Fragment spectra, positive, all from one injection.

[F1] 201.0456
166.077  100% C13H10+•
165.069  67% C13H9+ loss of HCl
115.053  51% C9H7+ loss of C4H3Cl
143.048  21%
145.100  10%
171.043  9%
131.084  7%
159.116  7%
117.069  6% C9H9+ loss of C4HCl
108.958  6%
106.943  6%
81.069  5%
173.094  5%
91.053  5% C7H7+
129.069  4% C10H9+ loss of C3HCl
183.080  4%
155.085  4%
105.069  4%
Which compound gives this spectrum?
The ion is C13H10Cl+. Observed at 743 s.

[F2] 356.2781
85.028  100% C4H5O2+
356.278  24% C20H38NO4+ precursor
60.080  12% C3H10N+
297.205  6% C17H29O4+ loss of C3H9N
97.101  6% C7H13+
83.085  4%
69.069  4%
55.054  3%
144.101  3%
177.163  2%
111.116  2%
195.173  2%
57.070  1%
57.033  1%
91.057  1%
95.085  1%
Best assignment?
acylcarnitine; CAR 13:1; C20H37NO4; [M+H]+. The chain is known only by its carbons and double bonds. Observed at 743 s.

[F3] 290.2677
290.268  100% C16H36NO3+ precursor
242.247  94% C15H32NO+ loss of CH4O2
88.075  37% C4H10NO+
201.054  35%
74.059  21% C3H8NO+
57.069  19% C4H9+
56.049  17% C3H6N+
122.080  13% C4H12NO3+
118.085  12% C5H12NO2+
58.065  10% C3H8N+
115.053  8%
71.085  6% C5H11+
143.048  6%
158.975  6%
171.043  6%
60.044  6% C2H6NO+
267.206  5%
81.069  5% C6H9+
Which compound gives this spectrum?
The ion is C16H36NO3+. Observed at 743 s.
Candidates for C16H35NO3 [M+H]+, with the chance of each: N,N-bis(2-hydroxyethyl)dodecan-1-amine oxide, CCCCCCCCCCCC[N+]([O-])(CCO)CCO 0.52; none of these 0.48

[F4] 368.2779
85.028  100% C4H5O2+
60.080  12% C3H10N+
311.220  4% C18H31O4+ loss of C3H7N
144.101  3%
191.178  2%
121.100  2%
209.189  2%
69.069  2%
135.116  1%
109.100  1%
57.033  1%
83.085  1%
95.085  1%
Which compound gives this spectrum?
The ion is C21H38NO4+. Observed at 744 s.

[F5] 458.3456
85.027  100% C4H5O2+
458.345  67% C25H48NO6+ precursor
60.080  22% C3H10N+
315.251  20% C18H35O4+
95.084  7% C7H11+
144.101  6% C7H14NO2+
287.220  6% C16H31O4+
81.069  5% C6H9+
251.235  5% C17H31O+
135.116  4% C10H15+
109.100  4% C8H13+
279.230  4%
121.100  3%
69.069  3%
57.069  3%
83.085  3%
233.225  3%
282.174  3%
Which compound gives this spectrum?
Fragments are those of a acylcarnitine. Mass fits CAR 18:1;O2, C25H47NO6, as [M+H]+. Observed at 744 s.

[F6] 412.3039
85.027  100% C4H5O2+
412.303  94% C23H42NO5+ precursor
121.100  35% C9H13+
60.080  31% C3H10N+
95.084  24% C7H11+
67.053  21% C5H7+
191.178  21% C14H23+
81.069  20% C6H9+
135.115  20% C10H15+
109.100  19% C8H13+
69.069  16% C5H9+
93.069  15% C7H9+
107.084  11% C8H11+
144.101  10% C7H14NO2+
79.053  10% C6H7+
145.048  10% C6H9O4+
57.069  8% C4H9+
123.115  7% C9H15+
What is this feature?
Fragments are those of a acylcarnitine. Mass fits CAR 16:2;O, C23H41NO5, as [M+H]+. Observed at 744 s.

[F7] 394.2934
85.028  100% C4H5O2+
60.080  13% C3H10N+
69.069  5% C5H9+
81.069  5% C6H9+
95.085  5% C7H11+
144.101  4%
55.054  3%
83.085  3%
109.100  3%
67.054  2%
217.194  2%
337.236  2%
235.204  2%
97.100  2%
57.033  2%
123.116  2%
57.069  1%
133.100  1%
What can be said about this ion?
The ion is C23H40NO4+. Observed at 745 s.

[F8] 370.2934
85.028  100% C4H5O2+
60.080  11% C3H10N+
313.236  5% C18H33O4+ loss of C3H7N
144.101  3%
211.205  2%
57.070  2%
71.085  1%
57.033  1%
95.085  1%
Best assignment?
The ion is C21H40NO4+. Observed at 745 s.

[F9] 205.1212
107.049  100% C7H7O+ loss of C6H10O
117.069  84% C9H9+ loss of C4H8O2
163.075  80% C10H11O2+ loss of C3H6
159.116  68% C12H15+ loss of CH2O2
91.054  32% C7H7+
119.085  30% C9H11+ loss of C4H6O2
131.085  21% C10H11+ loss of C3H6O2
55.054  17% C4H7+
105.069  14% C8H9+
177.090  9% C11H13O2+ loss of C2H4
135.080  8% C9H11O+ loss of C4H6O
205.122  8% C13H17O2+ precursor
145.100  7% C11H13+ loss of C2H4O2
95.049  6% C6H7O+
93.069  6% C7H9+
118.077  6%
115.054  6% C9H7+ loss of C4H10O2
79.054  5% C6H7+
Identity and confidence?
The ion is C13H17O2+. Possibly formed in the source. Observed at 745 s.

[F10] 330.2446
88.075  100% C4H10NO+
81.069  96% C6H9+
106.085  86% C4H12NO2+
95.085  85% C7H11+
57.069  73% C4H9+
193.194  71% C14H25+
312.325  68%
69.069  60% C5H9+
70.064  57% C4H8N+
83.085  51% C6H11+
67.054  46% C5H7+
55.054  43% C4H7+
109.100  42% C8H13+
97.100  39% C7H13+
61.010  31% C2H5S+
71.085  30% C5H11+
217.194  30% C16H25+
102.090  29% C5H12NO+
Identity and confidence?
C18H36NO2S+ fits the precursor and fragments; [M+H]+ of C18H35NO2S. Structure not assigned. Observed at 745 s.

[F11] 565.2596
389.228  100% C21H34NaO5+
565.252  11% C27H42NaO11+ precursor
199.020  7% C6H8NaO6+
217.030  5% C6H10NaO7+
387.216  3%
57.069  3%
371.214  3%
389.143  3%
388.215  3%
155.008  3%
504.346  2%
71.085  2%
79.017  2%
69.069  2%
162.999  2%
81.069  2%
Best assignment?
Likely formula C27H42O11 ([M+Na]+, ion C27H42NaO11+). Observed at 745 s.
Candidates for C27H42O11 [M+Na]+, with the chance of each: Cortolone-3-glucuronide, CC12CC(OC3OC(C(=O)O)C(O)C(O)C3O)CCC1CCC1C2C(=O)CC2(C)C1CCC2(O)C(O)CO 0.45; CC12CCC(O)CC1CCC1C2C(O)CC2(C)C1CCC2(O)C(=O)COC1OC(C(=O)O)C(O)C(O)C1O 0.15; CC12CCC(OC3OC(C(=O)O)C(O)C(O)C3O)CC1CCC1C2C(O)CC2(C)C1CCC2(O)C(=O)CO 0.12; CC(=O)C1CCC2C3CCC4CC(O)(OC5OC(C(=O)O)C(O)C(O)C5O)C(O)(O)CC4(C)C3CCC12C 0.03; none of these 0.25

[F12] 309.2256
59.049  100% C3H7O+
85.028  24% C4H5O2+
55.054  24% C4H7+
69.069  21% C5H9+
67.054  16% C5H7+
95.085  14% C7H11+
81.069  14% C6H9+
83.085  13% C6H11+
57.033  11% C3H5O+
57.069  8% C4H9+
93.069  7% C7H9+
109.100  6% C8H13+
109.064  6% C7H9O+
107.085  6% C8H11+
97.100  5% C7H13+
79.053  5% C6H7+
117.090  5% C6H13O2+
68.057  4%
Annotation?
Likely formula C15H32O6 ([M+H]+, ion C15H33O6+). Observed at 745 s.
Candidates for C15H32O6 [M+H]+, with the chance of each: PPG (5), CC(O)COC(C)COC(C)COC(C)COC(C)CO 0.16; none of these 0.84

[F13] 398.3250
85.028  100% C4H5O2+
398.325  28% C23H44NO4+ precursor
60.080  12% C3H10N+
339.251  4% C20H35O4+ loss of C3H9N
144.101  3%
237.220  2%
83.085  2%
57.033  2%
69.069  2%
57.069  1%
81.069  1%
97.100  1%
121.100  1%
219.210  1%
95.085  1%
135.116  1%
Annotation?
Fragments are those of a acylcarnitine. Mass fits CAR 16:1, C23H43NO4, as [M+H]+. Observed at 746 s.

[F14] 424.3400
85.028  100% C4H5O2+
424.340  45% C25H46NO4+ precursor
207.091  21%
60.080  16% C3H10N+
208.094  10%
69.069  8% C5H9+
83.085  5% C6H11+
144.101  4% C7H14NO2+
55.054  4% C4H7+
97.101  3%
95.085  3%
81.069  3%
109.101  2%
180.080  2%
378.153  2%
263.236  2%
57.070  2%
235.096  2%
Identity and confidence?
The ion is C25H46NO4+. Observed at 746 s.

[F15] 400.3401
85.028  100% C4H5O2+
400.341  28% C23H46NO4+ precursor
60.080  12% C3H10N+
341.267  5% C20H37O4+ loss of C3H9N
144.101  3%
57.069  2%
239.236  2%
71.085  1%
57.033  1%
95.085  1%
Annotation?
The ion is C23H46NO4+. Likely class: Fatty Acyls. Observed at 747 s.

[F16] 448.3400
85.028  100% C4H5O2+
448.341  67% C27H46NO4+ precursor
60.080  21% C3H10N+
81.069  19% C6H9+
95.085  15% C7H11+
309.257  13%
330.159  13%
121.100  12% C9H13+
67.054  12% C5H7+
107.085  12% C8H11+
93.069  12% C7H9+
389.268  12%
337.251  11% C24H33O+
145.100  11% C11H13+
254.197  10%
79.054  10% C6H7+
109.100  10% C8H13+
119.085  9% C9H11+
What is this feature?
Fragments are those of a acylcarnitine. Mass fits CAR 20:4, C27H45NO4, as [M+H]+. Observed at 747 s.

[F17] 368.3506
309.277  100% C20H37O2+ loss of C3H9N
368.350  19% C23H46NO2+ precursor
69.069  11% C5H9+
85.027  9% C4H5O2+
55.054  8% C4H7+
83.084  8% C6H11+
95.084  5% C7H11+
81.069  5% C6H9+
97.100  5% C7H13+
67.053  4%
57.069  3%
109.100  3%
99.043  2%
121.100  2%
60.080  2%
93.069  2%
107.084  2%
135.116  1%
Best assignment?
The ion is C23H46NO2+. Likely class: Organonitrogen compounds. Observed at 748 s.

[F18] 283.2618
283.262  100% C18H35O2+ precursor
57.069  29% C4H9+
71.085  15% C5H11+
95.085  8% C7H11+
69.069  6% C5H9+
85.100  6% C6H13+
83.085  6% C6H11+
81.069  6% C6H9+
55.054  5% C4H7+
67.054  4% C5H7+
97.100  4% C7H13+
73.028  4% C3H5O2+
109.100  3% C8H13+
270.993  3%
268.977  3%
241.096  3%
107.084  2% C8H11+
121.100  2% C9H13+
Best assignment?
The ion is C18H35O2+. Observed at 748 s.
Candidates for C18H36O3 [M+H-H2O]+, with the chance of each: 2-Hydroxyethyl palmitate, CCCCCCCCCCCCCCCC(=O)OCCO 0.28; none of these 0.72

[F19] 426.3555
85.028  100% C4H5O2+
60.080  11% C3H10N+
369.299  5% C22H41O4+ loss of C3H7N
144.101  3%
57.069  2%
71.085  2%
267.267  1%
95.085  1%
85.100  1%
57.033  1%
Which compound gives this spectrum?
The ion is C25H48NO4+. Observed at 748 s.

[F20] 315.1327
315.133  100% C17H19N2O4+ precursor
243.112  17% C14H15N2O2+ loss of C3H4O2
136.075  16% C8H10NO+
269.127  12% C16H17N2O2+ loss of CH2O2
287.138  11% C16H19N2O3+ loss of CO
174.091  10% C11H12NO+
231.112  9% C13H15N2O2+ loss of C4H4O2
150.091  9% C9H12NO+
138.054  8% C7H8NO2+
245.127  7% C14H17N2O2+ loss of C3H2O2
96.044  7% C5H6NO+
227.117  7% C14H15N2O+ loss of C3H4O3
297.122  7% C17H17N2O3+ loss of H2O
255.112  7%
148.075  6% C9H10NO+
273.122  6% C15H17N2O3+ loss of C2H2O
55.018  6% C3H3O+
178.086  6% C10H12NO2+
Annotation?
Likely formula C17H18N2O4 ([M+H]+, ion C17H19N2O4+). Observed at 749 s.

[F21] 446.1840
167.015  100% C8H7O2S+
321.100  83%
286.063  65%
304.074  40%
100.112  38% C6H14N+
131.060  30% C8H7N2+
347.079  19% C15H15N4O4S+ loss of C6H13N
139.050  15% C6H7N2O2+
150.066  15% C7H8N3O+
256.107  13% C14H14N3O2+
121.064  13% C8H9O+
360.027  11%
111.055  11% C5H7N2O+
91.057  10% C4H11S+
322.086  10% C19H16NO2S+
120.055  9% C6H6N3+
73.046  8%
103.054  7% C8H7+
Which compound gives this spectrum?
Likely formula C21H27N5O4S ([M+H]+, ion C21H28N5O4S+). Observed at 749 s.

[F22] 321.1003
167.015  100% C8H7O2S+
131.060  79% C8H7N2+
111.055  43% C5H7N2O+
103.054  41% C8H7+
121.064  38% C8H9O+
286.063  35% C14H12N3O2S+ loss of H2O + NH3
139.050  29% C6H7N2O2+
150.065  26% C7H8N3O+
120.055  13% C6H6N3+
222.102  12% C14H12N3+ loss of H5NO3S
256.107  9% C14H14N3O2+ loss of H3NOS
240.112  9% C14H14N3O+ loss of H3NO2S
304.074  9% C14H14N3O3S+ loss of NH3
321.099  8% C14H17N4O3S+ precursor
184.042  7% C8H10NO2S+
119.049  7% C8H7O+
107.049  7% C7H7O+
148.021  7% C8H6NS+
Which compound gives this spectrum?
Likely formula C14H16N4O3S ([M+H]+, ion C14H17N4O3S+). Observed at 749 s.
Candidates for C14H16N4O3S [M+H]+, with the chance of each: Cc1cnc(C(=O)NCCc2ccc(S(N)(=O)=O)cc2)cn1 0.48; Cc1cncc(C(=O)NCCc2ccc(S(N)(=O)=O)cc2)n1 0.14; none of these 0.38

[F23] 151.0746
105.033  100% C7H5O+ loss of C2H6O
67.054  77% C5H7+ loss of C4H4O2
95.085  66% C7H11+ loss of C2O2
151.074  60% C9H11O2+ precursor
95.048  50% C6H7O+ loss of C3H4O
123.080  43% C8H11O+ loss of CO
81.069  43% C6H9+ loss of C3H2O2
105.069  37% C8H9+ loss of CH2O2
79.054  29% C6H7+ loss of C3H4O2
104.963  28%
55.054  27% C4H7+ loss of C5H4O2
91.053  25% C7H7+ loss of C2H4O2
65.038  24% C5H5+ loss of C4H6O2
109.100  19%
56.942  19%
93.069  18% C7H9+ loss of C2H2O2
109.064  17% C7H9O+ loss of C2H2O
77.038  15% C6H5+ loss of C3H6O2
What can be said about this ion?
The ion is C9H11O2+. Observed at 749 s.

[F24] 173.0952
173.095  100% C12H13O+ precursor
145.100  38% C11H13+ loss of CO
91.053  38% C7H7+ loss of C5H6O
155.085  33% C12H11+ loss of H2O
158.072  30% C11H10O+•
117.069  29% C9H9+ loss of C3H4O
95.048  21% C6H7O+ loss of C6H6
129.069  21% C10H9+ loss of C2H4O
131.085  19% C10H11+ loss of C2H2O
145.064  17% C10H9O+ loss of C2H4
143.085  17% C11H11+ loss of CH2O
105.069  14% C8H9+ loss of C4H4O
67.054  13% C5H7+
128.061  13% C10H8+•
115.053  12% C9H7+ loss of C3H6O
69.033  11% C4H5O+
131.048  11% C9H7O+ loss of C3H6
103.053  10% C8H7+ loss of C4H6O
What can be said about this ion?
The ion is C12H13O+. Observed at 750 s.

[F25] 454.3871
85.028  100% C4H5O2+
454.387  34% C27H52NO4+ precursor
60.080  13% C3H10N+
184.072  8%
395.314  5% C24H43O4+ loss of C3H9N
104.106  4% C5H14NO+
278.178  4%
95.085  4%
116.069  4%
217.032  3%
199.020  3%
67.054  2%
83.085  2%
293.282  2%
81.069  2%
135.116  2%
311.291  2%
144.101  2%
What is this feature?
acylcarnitine; CAR 20:1; C27H51NO4; [M+H]+. Observed at 750 s.

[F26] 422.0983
286.025  100% C15H9ClNO3+
318.052  21%
258.030  15% C14H9ClNO2+
422.097  6% C20H21ClNO7+ precursor
376.057  6%
287.029  4%
276.117  4%
346.082  3%
250.101  3%
85.028  2%
380.163  2%
322.270  2%
292.148  2%
318.164  1%
314.059  1%
110.070  1%
95.085  1%
340.322  1%
What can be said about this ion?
O-Des[2-aminoethyl]-O-carboxymethyl dehydroamlodipine, CCOC(=O)c1c(COCC(=O)O)nc(C)c(C(=O)OC)c1-c1ccccc1Cl; C20H20ClNO7, [M+H]+. No standard was run. Observed at 750 s.
Candidates for C20H20ClNO7 [M+H]+, with the chance of each: O-Des[2-aminoethyl]-O-carboxymethyl dehydroamlodipine, CCOC(=O)c1c(COCC(=O)O)nc(C)c(C(=O)OC)c1-c1ccccc1Cl 0.93; none of these 0.07

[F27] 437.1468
207.091  100% C14H11N2+
235.097  53% C14H11N4+ (piece *Cc1ccc(-c2ccccc2-c2nn[nH]n2)cc1)
180.080  30% C13H10N+
190.064  27% C14H8N+
206.083  16% C14H10N2+•
203.057  8% C8H12ClN2O2+ (piece *n1c(CCCC)nc(Cl)c1C(=O)O)
178.077  7%
153.069  6% C12H9+
192.067  6%
261.181  4%
191.072  4%
205.075  3% C14H9N2+
167.072  1%
196.075  1% C13H10NO+
140.049  1% C10H6N+
163.053  1% C13H7+
Which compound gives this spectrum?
Level 2: Losartan carboxylic acid | C22H21ClN6O2 | [M+H]+ | CCCCc1nc(Cl)c(C(=O)O)n1Cc1ccc(-c2ccccc2-c2nn[nH]n2)cc1. Observed at 750 s.

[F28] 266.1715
266.172  100% C13H25NNaO3+ precursor
95.085  13% C7H11+
69.069  11% C5H9+
234.203  11%
81.069  11% C6H9+
55.054  10% C4H7+
57.070  8% C4H9+
67.054  8% C5H7+
220.077  7%
107.085  7% C8H11+
109.101  6% C8H13+
83.084  6% C6H11+
93.070  6% C7H9+
224.235  5%
151.111  5% C10H15O+
60.044  5% C2H6NO+
What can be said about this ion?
The ion is C13H25NNaO3+. This ion alone may not settle the call. Observed at 750 s.

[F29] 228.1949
95.085  100% C7H11+
67.054  54% C5H7+
81.069  52% C6H9+
55.054  48% C4H7+
109.100  45% C8H13+
83.085  32% C6H11+
69.069  23% C5H9+
97.100  15% C7H13+
175.147  13% C13H19+ loss of 2 H2O + NH3
93.069  10% C7H9+
133.100  9% C10H13+ loss of C3H13NO2
119.085  7% C9H11+
123.116  7% C9H15+
79.054  7% C6H7+
57.069  5% C4H9+
107.085  5% C8H11+
91.053  5% C7H7+
85.064  5% C5H9O+
Annotation?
The ion is C13H26NO2+. Observed at 751 s.

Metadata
Sample origin: Homo sapiens
Acquired on: Orbitrap Fusion Lumos
Extract: cold ethanol protein precipitation
Group: suite 1 material A
Material: plasma (NIST RM 8231 suite)
Method: C18 HSS T3, positive mode
Dataset: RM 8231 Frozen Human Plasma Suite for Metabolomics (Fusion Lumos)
